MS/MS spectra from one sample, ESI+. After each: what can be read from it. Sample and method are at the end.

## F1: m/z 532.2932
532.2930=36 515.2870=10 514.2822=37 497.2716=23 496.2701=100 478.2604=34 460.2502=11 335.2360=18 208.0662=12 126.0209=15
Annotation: Likely formula C26H45NO8S ([M+H]+, ion C26H46NO8S+). Class: Steroids and steroid derivatives. Confidence 0.95. RT 185 s.
Assigned peaks: m/z 126.0209 C2H8NO3S+; m/z 335.2360 C24H31O+; m/z 460.2502 C26H38NO4S+; m/z 478.2604 C26H40NO5S+; m/z 496.2701 C26H42NO6S+; m/z 514.2822 C26H44NO7S+; m/z 532.2930 precursor

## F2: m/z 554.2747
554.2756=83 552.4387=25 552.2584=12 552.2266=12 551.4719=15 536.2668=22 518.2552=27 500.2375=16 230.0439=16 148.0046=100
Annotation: Composition C26H45NNaO8S+; not identified further. Class: Steroids and steroid derivatives. Confidence 0.96. RT 185 s.
Assigned peaks: m/z 148.0046 C4H6NO3S+; m/z 554.2756 precursor

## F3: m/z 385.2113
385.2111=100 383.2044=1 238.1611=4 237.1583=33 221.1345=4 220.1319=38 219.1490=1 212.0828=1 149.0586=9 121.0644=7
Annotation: Composition C22H29N2O4+; not identified further. Confidence 0.99. RT 189 s.
Assigned peaks: m/z 121.0644 C8H9O+; m/z 149.0586 C9H9O2+; m/z 220.1319 C13H18NO2+; m/z 237.1583 C13H21N2O2+

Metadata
Organism or sample type: Mus musculus
Mass spectrometer: maXis
Study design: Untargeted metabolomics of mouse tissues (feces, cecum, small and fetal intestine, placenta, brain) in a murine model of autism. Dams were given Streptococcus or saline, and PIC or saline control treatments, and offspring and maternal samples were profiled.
Treatment: Streptococcus with saline
Material: feces
Dataset: CalTech murine model autism study
